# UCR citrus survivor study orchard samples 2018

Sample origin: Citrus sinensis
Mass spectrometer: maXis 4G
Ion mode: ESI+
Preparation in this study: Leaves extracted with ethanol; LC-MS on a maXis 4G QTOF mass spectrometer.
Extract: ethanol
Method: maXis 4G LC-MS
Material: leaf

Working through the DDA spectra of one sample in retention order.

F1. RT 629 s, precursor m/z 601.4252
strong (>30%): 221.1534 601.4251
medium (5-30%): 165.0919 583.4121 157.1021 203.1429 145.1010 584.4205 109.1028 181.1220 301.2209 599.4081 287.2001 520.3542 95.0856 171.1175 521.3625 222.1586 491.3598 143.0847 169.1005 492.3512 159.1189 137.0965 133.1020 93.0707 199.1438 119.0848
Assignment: Composition C40H57O4+; not identified further. Likely class: Prenol lipids.
Annotated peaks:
  601.4251 C40H57O4+ (precursor)
  584.4205 C40H56O3+•
  583.4121 C40H55O3+ (loss of H2O)
  521.3625 C34H49O4+ (loss of C6H8)
  287.2001 C19H27O2+
  221.1534 C14H21O2+
  203.1429 C14H19O+
  181.1220 C11H17O2+
  171.1175 C13H15+
  169.1005 C13H13+
  157.1021 C12H13+
  145.1010 C11H13+
  143.0847 C11H11+
  137.0965 C9H13O+
  133.1020 C10H13+
  119.0848 C9H11+
  95.0856 C7H11+
  93.0707 C7H9+

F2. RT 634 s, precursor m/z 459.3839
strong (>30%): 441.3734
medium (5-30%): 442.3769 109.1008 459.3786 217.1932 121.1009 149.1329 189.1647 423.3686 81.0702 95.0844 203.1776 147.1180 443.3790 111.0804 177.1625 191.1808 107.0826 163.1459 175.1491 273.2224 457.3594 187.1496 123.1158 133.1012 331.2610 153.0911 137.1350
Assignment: Composition C30H51O3+; not identified further. Likely class: Prenol lipids.
Annotated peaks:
  459.3786 C30H51O3+ (precursor)
  441.3734 C30H49O2+ (loss of H2O)
  189.1647 C14H21+
  153.0911 C9H13O2+
  149.1329 C11H17+
  133.1012 C10H13+
  121.1009 C9H13+
  111.0804 C7H11O+
  109.1008 C8H13+
  81.0702 C6H9+

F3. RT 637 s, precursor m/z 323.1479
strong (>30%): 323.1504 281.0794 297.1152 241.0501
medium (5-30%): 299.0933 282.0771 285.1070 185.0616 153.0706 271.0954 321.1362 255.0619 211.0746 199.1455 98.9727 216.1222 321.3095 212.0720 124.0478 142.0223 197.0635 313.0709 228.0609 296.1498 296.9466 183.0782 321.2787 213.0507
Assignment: Unknown.

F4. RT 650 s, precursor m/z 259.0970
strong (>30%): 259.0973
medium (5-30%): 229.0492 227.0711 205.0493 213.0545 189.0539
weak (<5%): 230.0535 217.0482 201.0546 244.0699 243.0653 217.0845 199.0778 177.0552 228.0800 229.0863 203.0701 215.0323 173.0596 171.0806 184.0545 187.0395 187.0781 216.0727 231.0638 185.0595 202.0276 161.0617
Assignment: Likely formula C15H14O4 ([M+H]+, ion C15H15O4+). Likely class: Coumarins and derivatives.
Ranked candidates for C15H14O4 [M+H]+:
  Xanthoxyletin, COc1c2c(cc3oc(=O)ccc13)OC(C)(C)C=C2 (0.24)
  5-Methoxyseselin, COc1cc2c(c3oc(=O)ccc13)C=CC(C)(C)O2 (0.07)
  other (0.69)
Annotated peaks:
  259.0973 C15H15O4+ (precursor)
  243.0653 C14H11O4+ (loss of CH4)
  229.0863 C14H13O3+ (loss of CH2O)
  229.0492 C13H9O4+ (loss of C2H6)
  227.0711 C14H11O3+ (loss of CH4O)
  213.0545 C13H9O3+ (loss of C2H6O)
  205.0493 C11H9O4+ (loss of C4H6)
  203.0701 C12H11O3+ (loss of C3H4O)
  201.0546 C12H9O3+ (loss of C3H6O)
  189.0539 C11H9O3+ (loss of C4H6O)
  187.0395 C11H7O3+ (loss of C4H8O)
  177.0552 C10H9O3+ (loss of C5H6O)
  173.0596 C11H9O2+ (loss of C4H6O2)
  171.0806 C12H11O+ (loss of C3H4O3)

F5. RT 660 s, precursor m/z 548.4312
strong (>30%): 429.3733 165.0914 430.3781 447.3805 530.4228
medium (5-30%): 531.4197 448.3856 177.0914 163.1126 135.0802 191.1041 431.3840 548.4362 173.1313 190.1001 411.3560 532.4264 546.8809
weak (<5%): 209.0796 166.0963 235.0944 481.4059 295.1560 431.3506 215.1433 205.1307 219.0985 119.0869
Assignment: Composition C33H58NO5+; not identified further.
Annotated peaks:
  548.4362 C33H58NO5+ (precursor)
  431.3506 C28H47O3+ (loss of C5H11NO2)
  429.3733 C29H49O2+ (loss of C4H9NO3)
  215.1433 C15H19O+
  177.0914 C11H13O2+
  165.0914 C10H13O2+
  163.1126 C11H15O+
  135.0802 C9H11O+

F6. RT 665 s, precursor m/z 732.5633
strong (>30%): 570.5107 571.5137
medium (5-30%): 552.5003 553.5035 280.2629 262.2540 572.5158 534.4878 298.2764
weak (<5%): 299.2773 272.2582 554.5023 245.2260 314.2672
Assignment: Likely formula C40H77NO10 ([M+H]+, ion C40H78NO10+). Likely class: Sphingolipids.
Annotated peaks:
  570.5107 C34H68NO5+ (loss of C6H10O5)
  552.5003 C34H66NO4+ (loss of C6H12O6)
  534.4878 C34H64NO3+ (loss of C6H14O7)
  280.2629 C18H34NO+

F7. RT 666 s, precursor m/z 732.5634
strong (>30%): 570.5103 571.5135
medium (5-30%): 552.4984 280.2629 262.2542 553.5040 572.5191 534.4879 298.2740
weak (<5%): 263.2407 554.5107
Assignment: Likely formula C40H77NO10 ([M+H]+, ion C40H78NO10+).
Annotated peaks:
  570.5103 C34H68NO5+ (loss of C6H10O5)
  552.4984 C34H66NO4+ (loss of C6H12O6)
  534.4879 C34H64NO3+ (loss of C6H14O7)
  298.2740 C18H36NO2+
  280.2629 C18H34NO+

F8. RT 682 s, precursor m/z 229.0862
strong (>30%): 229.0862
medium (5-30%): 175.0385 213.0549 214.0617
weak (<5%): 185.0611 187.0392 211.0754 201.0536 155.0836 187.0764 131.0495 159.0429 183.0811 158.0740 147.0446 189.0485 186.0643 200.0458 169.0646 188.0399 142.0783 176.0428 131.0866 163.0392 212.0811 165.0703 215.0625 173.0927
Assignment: Likely formula C14H12O3 ([M+H]+, ion C14H13O3+).
Ranked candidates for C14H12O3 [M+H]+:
  Seselin, CC1(C)C=Cc2c(ccc3ccc(=O)oc23)O1 (0.19)
  Xanthyletin, CC1(C)C=Cc2cc3ccc(=O)oc3cc2O1 (0.11)
  other (0.70)
Annotated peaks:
  229.0862 C14H13O3+ (precursor)
  214.0617 C13H10O3+•
  213.0549 C13H9O3+ (loss of CH4)
  211.0754 C14H11O2+ (loss of H2O)
  201.0536 C12H9O3+ (loss of C2H4)
  200.0458 C12H8O3+•
  187.0392 C11H7O3+ (loss of C3H6)
  183.0811 C13H11O+ (loss of CH2O2)
  175.0385 C10H7O3+ (loss of C4H6)
  169.0646 C12H9O+ (loss of C2H4O2)
  165.0703 C13H9+ (loss of CH2O2 + H2O)
  163.0392 C9H7O3+ (loss of C5H6)
  147.0446 C9H7O2+ (loss of C5H6O)
  142.0783 C11H10+•
  131.0495 C9H7O+ (loss of C5H6O2)

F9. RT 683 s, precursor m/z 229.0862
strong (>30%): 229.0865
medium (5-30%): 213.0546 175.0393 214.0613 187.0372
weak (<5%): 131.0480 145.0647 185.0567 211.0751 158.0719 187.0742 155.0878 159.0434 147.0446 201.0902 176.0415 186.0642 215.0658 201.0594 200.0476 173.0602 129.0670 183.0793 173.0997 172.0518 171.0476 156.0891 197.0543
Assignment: Likely formula C14H12O3 ([M+H]+, ion C14H13O3+).
Ranked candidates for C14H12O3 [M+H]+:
  Seselin, CC1(C)C=Cc2c(ccc3ccc(=O)oc23)O1 (0.19)
  Xanthyletin, CC1(C)C=Cc2cc3ccc(=O)oc3cc2O1 (0.11)
  other (0.70)
Annotated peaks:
  229.0865 C14H13O3+ (precursor)
  213.0546 C13H9O3+ (loss of CH4)
  211.0751 C14H11O2+ (loss of H2O)
  201.0902 C13H13O2+ (loss of CO)
  175.0393 C10H7O3+ (loss of C4H6)
  173.0602 C11H9O2+ (loss of C3H4O)
  159.0434 C10H7O2+ (loss of C4H6O)
  158.0719 C11H10O+•
  147.0446 C9H7O2+ (loss of C5H6O)
  145.0647 C10H9O+ (loss of C4H4O2)

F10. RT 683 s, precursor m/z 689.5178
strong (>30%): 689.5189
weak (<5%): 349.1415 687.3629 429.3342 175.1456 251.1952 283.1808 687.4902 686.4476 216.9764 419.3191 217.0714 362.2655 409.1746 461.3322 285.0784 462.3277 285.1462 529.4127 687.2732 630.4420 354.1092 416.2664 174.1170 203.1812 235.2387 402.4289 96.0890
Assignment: Unassigned.

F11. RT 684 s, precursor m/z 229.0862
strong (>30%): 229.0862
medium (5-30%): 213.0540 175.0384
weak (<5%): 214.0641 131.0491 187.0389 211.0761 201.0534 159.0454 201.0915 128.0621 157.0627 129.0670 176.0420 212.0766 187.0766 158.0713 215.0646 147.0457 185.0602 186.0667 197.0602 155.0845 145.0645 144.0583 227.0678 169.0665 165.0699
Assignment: Likely formula C14H12O3 ([M+H]+, ion C14H13O3+).
Ranked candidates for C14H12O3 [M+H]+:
  Seselin, CC1(C)C=Cc2c(ccc3ccc(=O)oc23)O1 (0.19)
  Xanthyletin, CC1(C)C=Cc2cc3ccc(=O)oc3cc2O1 (0.11)
  other (0.70)
Annotated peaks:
  229.0862 C14H13O3+ (precursor)
  213.0540 C13H9O3+ (loss of CH4)
  211.0761 C14H11O2+ (loss of H2O)
  201.0915 C13H13O2+ (loss of CO)
  197.0602 C13H9O2+ (loss of CH4O)
  187.0389 C11H7O3+ (loss of C3H6)
  186.0667 C12H10O2+•
  185.0602 C12H9O2+ (loss of C2H4O)
  175.0384 C10H7O3+ (loss of C4H6)
  165.0699 C13H9+ (loss of CH2O2 + H2O)
  155.0845 C12H11+ (loss of C2H2O3)
  145.0645 C10H9O+ (loss of C4H4O2)
  131.0491 C9H7O+ (loss of C5H6O2)
  128.0621 C10H8+•

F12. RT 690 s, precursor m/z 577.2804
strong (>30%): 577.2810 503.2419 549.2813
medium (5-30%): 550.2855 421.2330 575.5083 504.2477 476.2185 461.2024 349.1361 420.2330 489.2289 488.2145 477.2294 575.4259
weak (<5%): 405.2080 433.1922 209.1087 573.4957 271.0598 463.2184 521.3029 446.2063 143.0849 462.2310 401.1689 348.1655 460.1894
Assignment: No annotation.

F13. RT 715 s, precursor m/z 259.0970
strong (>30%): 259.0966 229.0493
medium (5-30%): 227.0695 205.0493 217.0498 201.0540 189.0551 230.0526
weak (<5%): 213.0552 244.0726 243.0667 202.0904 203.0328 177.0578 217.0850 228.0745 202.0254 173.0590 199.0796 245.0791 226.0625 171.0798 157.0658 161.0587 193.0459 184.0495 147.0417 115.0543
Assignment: Composition C15H15O4+; not identified further. Likely class: Coumarins and derivatives.
Annotated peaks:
  259.0966 C15H15O4+ (precursor)
  244.0726 C14H12O4+•
  229.0493 C13H9O4+ (loss of C2H6)
  227.0695 C14H11O3+ (loss of CH4O)
  217.0850 C13H13O3+ (loss of C2H2O)
  217.0498 C12H9O4+ (loss of C3H6)
  213.0552 C13H9O3+ (loss of C2H6O)
  205.0493 C11H9O4+ (loss of C4H6)
  201.0540 C12H9O3+ (loss of C3H6O)
  189.0551 C11H9O3+ (loss of C4H6O)
  173.0590 C11H9O2+ (loss of C4H6O2)
  171.0798 C12H11O+ (loss of C3H4O3)

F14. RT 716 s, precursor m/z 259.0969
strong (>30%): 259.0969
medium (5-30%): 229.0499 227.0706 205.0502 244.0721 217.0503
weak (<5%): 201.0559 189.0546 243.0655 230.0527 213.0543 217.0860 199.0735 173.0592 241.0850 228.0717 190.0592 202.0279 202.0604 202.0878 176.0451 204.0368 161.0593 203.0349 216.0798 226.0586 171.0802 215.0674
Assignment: Likely formula C15H14O4 ([M+H]+, ion C15H15O4+). Likely class: Coumarins and derivatives.
Ranked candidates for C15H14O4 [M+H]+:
  Xanthoxyletin, COc1c2c(cc3oc(=O)ccc13)OC(C)(C)C=C2 (0.24)
  5-Methoxyseselin, COc1cc2c(c3oc(=O)ccc13)C=CC(C)(C)O2 (0.07)
  other (0.69)
Annotated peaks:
  259.0969 C15H15O4+ (precursor)
  244.0721 C14H12O4+•
  243.0655 C14H11O4+ (loss of CH4)
  241.0850 C15H13O3+ (loss of H2O)
  229.0499 C13H9O4+ (loss of C2H6)
  227.0706 C14H11O3+ (loss of CH4O)
  217.0860 C13H13O3+ (loss of C2H2O)
  217.0503 C12H9O4+ (loss of C3H6)
  213.0543 C13H9O3+ (loss of C2H6O)
  205.0502 C11H9O4+ (loss of C4H6)
  189.0546 C11H9O3+ (loss of C4H6O)
  173.0592 C11H9O2+ (loss of C4H6O2)
  161.0593 C10H9O2+ (loss of C5H6O2)

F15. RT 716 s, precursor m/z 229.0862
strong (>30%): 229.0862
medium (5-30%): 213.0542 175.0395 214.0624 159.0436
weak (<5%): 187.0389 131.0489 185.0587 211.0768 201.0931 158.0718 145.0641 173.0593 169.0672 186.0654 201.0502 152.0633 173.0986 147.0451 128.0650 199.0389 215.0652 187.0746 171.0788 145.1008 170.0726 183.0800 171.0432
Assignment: Likely formula C14H12O3 ([M+H]+, ion C14H13O3+).
Ranked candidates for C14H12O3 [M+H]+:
  Seselin, CC1(C)C=Cc2c(ccc3ccc(=O)oc23)O1 (0.19)
  Xanthyletin, CC1(C)C=Cc2cc3ccc(=O)oc3cc2O1 (0.11)
  other (0.70)
Annotated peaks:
  229.0862 C14H13O3+ (precursor)
  214.0624 C13H10O3+•
  213.0542 C13H9O3+ (loss of CH4)
  199.0389 C12H7O3+ (loss of C2H6)
  187.0746 C12H11O2+ (loss of C2H2O)
  187.0389 C11H7O3+ (loss of C3H6)
  185.0587 C12H9O2+ (loss of C2H4O)
  183.0800 C13H11O+ (loss of CH2O2)
  175.0395 C10H7O3+ (loss of C4H6)
  173.0593 C11H9O2+ (loss of C3H4O)
  171.0432 C11H7O2+ (loss of C3H6O)
  170.0726 C12H10O+•
  159.0436 C10H7O2+ (loss of C4H6O)
  158.0718 C11H10O+•
  145.1008 C11H13+ (loss of C3O3)
  145.0641 C10H9O+ (loss of C4H4O2)
  131.0489 C9H7O+ (loss of C5H6O2)

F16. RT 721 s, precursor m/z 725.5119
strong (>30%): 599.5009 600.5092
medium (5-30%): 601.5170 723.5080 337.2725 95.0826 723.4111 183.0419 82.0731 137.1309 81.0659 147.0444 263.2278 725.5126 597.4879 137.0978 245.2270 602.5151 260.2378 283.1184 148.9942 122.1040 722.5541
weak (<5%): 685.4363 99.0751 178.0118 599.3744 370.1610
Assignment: Likely formula C41H73O8P ([M+H]+, ion C41H74O8P+).
Ranked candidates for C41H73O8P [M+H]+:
  CCCCCC=CCC=CCCCCCCCC(=O)OCC(COP(=O)(O)OCC)OC(=O)CCCCCCCC=CCC=CCCCCC (0.20)
  CCC=CCC=CCC=CCCCCCCCC(=O)OC(COC(=O)CCCCCCCC=CCCCCCCCC)COP(=O)(O)OCC (0.06)
  CCCCC=CCCCCCCCC(=O)OCC(COP(=O)(O)OCC)OC(=O)CCCCCCCCC=CCC=CCC=CCCCCC (0.03)
  other (0.71)
Annotated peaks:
  601.5170 C39H69O4+ (loss of C2H5O4P)
  600.5092 C39H68O4+•
  599.5009 C39H67O4+ (loss of C2H7O4P)
  597.4879 C39H65O4+ (loss of C2H9O4P)
  337.2725 C21H37O3+
  245.2270 C18H29+
  183.0419 C5H12O5P+
  147.0444 C9H7O2+

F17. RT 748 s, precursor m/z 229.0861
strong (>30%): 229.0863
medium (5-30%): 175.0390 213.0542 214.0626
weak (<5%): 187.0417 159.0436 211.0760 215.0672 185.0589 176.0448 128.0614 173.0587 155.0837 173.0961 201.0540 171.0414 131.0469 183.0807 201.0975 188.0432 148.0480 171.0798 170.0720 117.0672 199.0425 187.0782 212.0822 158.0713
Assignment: Composition C14H13O3+; not identified further.
Annotated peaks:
  229.0863 C14H13O3+ (precursor)
  214.0626 C13H10O3+•
  213.0542 C13H9O3+ (loss of CH4)
  211.0760 C14H11O2+ (loss of H2O)
  201.0540 C12H9O3+ (loss of C2H4)
  185.0589 C12H9O2+ (loss of C2H4O)
  183.0807 C13H11O+ (loss of CH2O2)
  175.0390 C10H7O3+ (loss of C4H6)
  173.0961 C12H13O+ (loss of C2O2)
  173.0587 C11H9O2+ (loss of C3H4O)
  171.0798 C12H11O+ (loss of C2H2O2)
  159.0436 C10H7O2+ (loss of C4H6O)
  128.0614 C10H8+•

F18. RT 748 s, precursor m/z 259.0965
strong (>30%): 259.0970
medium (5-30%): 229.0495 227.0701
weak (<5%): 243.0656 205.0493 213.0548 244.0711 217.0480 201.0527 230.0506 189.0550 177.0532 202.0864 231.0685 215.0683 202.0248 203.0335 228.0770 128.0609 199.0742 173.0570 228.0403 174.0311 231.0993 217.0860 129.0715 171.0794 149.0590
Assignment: Likely formula C15H14O4 ([M+H]+, ion C15H15O4+).
Ranked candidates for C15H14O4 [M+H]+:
  Xanthoxyletin, COc1c2c(cc3oc(=O)ccc13)OC(C)(C)C=C2 (0.24)
  5-Methoxyseselin, COc1cc2c(c3oc(=O)ccc13)C=CC(C)(C)O2 (0.07)
  other (0.69)
Annotated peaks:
  259.0970 C15H15O4+ (precursor)
  243.0656 C14H11O4+ (loss of CH4)
  229.0495 C13H9O4+ (loss of C2H6)
  227.0701 C14H11O3+ (loss of CH4O)
  213.0548 C13H9O3+ (loss of C2H6O)
  205.0493 C11H9O4+ (loss of C4H6)
  203.0335 C11H7O4+ (loss of C4H8)
  189.0550 C11H9O3+ (loss of C4H6O)

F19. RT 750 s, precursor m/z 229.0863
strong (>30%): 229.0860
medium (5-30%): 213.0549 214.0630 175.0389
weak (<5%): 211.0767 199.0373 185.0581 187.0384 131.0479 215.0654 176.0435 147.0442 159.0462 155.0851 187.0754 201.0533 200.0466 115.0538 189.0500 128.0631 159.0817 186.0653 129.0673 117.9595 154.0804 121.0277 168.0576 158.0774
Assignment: Likely formula C14H12O3 ([M+H]+, ion C14H13O3+).
Ranked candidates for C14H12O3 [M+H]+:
  Seselin, CC1(C)C=Cc2c(ccc3ccc(=O)oc23)O1 (0.19)
  Xanthyletin, CC1(C)C=Cc2cc3ccc(=O)oc3cc2O1 (0.11)
  other (0.70)
Annotated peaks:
  229.0860 C14H13O3+ (precursor)
  214.0630 C13H10O3+•
  213.0549 C13H9O3+ (loss of CH4)
  200.0466 C12H8O3+•
  187.0754 C12H11O2+ (loss of C2H2O)
  187.0384 C11H7O3+ (loss of C3H6)
  175.0389 C10H7O3+ (loss of C4H6)
  155.0851 C12H11+ (loss of C2H2O3)
  147.0442 C9H7O2+ (loss of C5H6O)
  121.0277 C7H5O2+ (loss of C7H8O)
  115.0538 C9H7+ (loss of C5H6O3)

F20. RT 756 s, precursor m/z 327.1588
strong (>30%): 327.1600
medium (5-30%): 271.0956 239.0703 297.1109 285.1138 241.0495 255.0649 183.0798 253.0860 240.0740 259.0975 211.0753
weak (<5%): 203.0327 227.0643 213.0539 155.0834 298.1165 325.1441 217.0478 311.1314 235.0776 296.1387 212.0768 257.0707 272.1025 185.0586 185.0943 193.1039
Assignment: Likely formula C20H22O4 ([M+H]+, ion C20H23O4+).
Ranked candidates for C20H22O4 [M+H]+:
  Dentatin, C=CC(C)(C)c1c2c(c(OC)c3ccc(=O)oc13)C=CC(C)(C)O2 (0.29)
  C=CC(C)(C)c1c(OC)c2c(c3ccc(=O)oc13)OC(C)(C)C=C2 (0.17)
  other (0.54)
Annotated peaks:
  327.1600 C20H23O4+ (precursor)
  297.1109 C18H17O4+ (loss of C2H6)
  271.0956 C16H15O4+ (loss of C4H8)
  255.0649 C15H11O4+ (loss of C5H12)
  253.0860 C16H13O3+ (loss of C4H10O)
  241.0495 C14H9O4+ (loss of C6H14)
  239.0703 C15H11O3+ (loss of C5H12O)
  213.0539 C13H9O3+ (loss of C7H14O)
  211.0753 C14H11O2+ (loss of C6H12O2)
  183.0798 C13H11O+ (loss of C7H12O3)

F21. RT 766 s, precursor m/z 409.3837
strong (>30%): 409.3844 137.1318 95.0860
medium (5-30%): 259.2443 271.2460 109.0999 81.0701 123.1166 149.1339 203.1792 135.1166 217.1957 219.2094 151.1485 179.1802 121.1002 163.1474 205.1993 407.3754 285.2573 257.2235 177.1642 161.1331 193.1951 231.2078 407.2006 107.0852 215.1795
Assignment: Composition C30H49+; not identified further.
Annotated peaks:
  409.3844 C30H49+ (precursor)
  285.2573 C21H33+ (loss of C9H16)
  217.1957 C16H25+ (loss of C14H24)
  215.1795 C16H23+ (loss of C14H26)
  203.1792 C15H23+
  193.1951 C14H25+
  179.1802 C13H23+
  177.1642 C13H21+
  163.1474 C12H19+
  161.1331 C12H17+
  151.1485 C11H19+
  137.1318 C10H17+
  135.1166 C10H15+
  123.1166 C9H15+
  121.1002 C9H13+
  107.0852 C8H11+
  95.0860 C7H11+
  81.0701 C6H9+

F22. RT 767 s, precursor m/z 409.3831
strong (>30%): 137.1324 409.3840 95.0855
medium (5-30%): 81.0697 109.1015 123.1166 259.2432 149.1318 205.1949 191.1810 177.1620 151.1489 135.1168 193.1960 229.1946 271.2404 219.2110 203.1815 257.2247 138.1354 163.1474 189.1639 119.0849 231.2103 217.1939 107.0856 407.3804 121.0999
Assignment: Composition C30H49+; not identified further.
Annotated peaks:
  231.2103 C17H27+ (loss of C13H22)
  229.1946 C17H25+ (loss of C13H24)
  219.2110 C16H27+ (loss of C14H22)
  205.1949 C15H25+
  189.1639 C14H21+
  163.1474 C12H19+
  151.1489 C11H19+
  149.1318 C11H17+
  137.1324 C10H17+
  135.1168 C10H15+
  123.1166 C9H15+
  119.0849 C9H11+
  109.1015 C8H13+
  107.0856 C8H11+
  95.0855 C7H11+
  81.0697 C6H9+
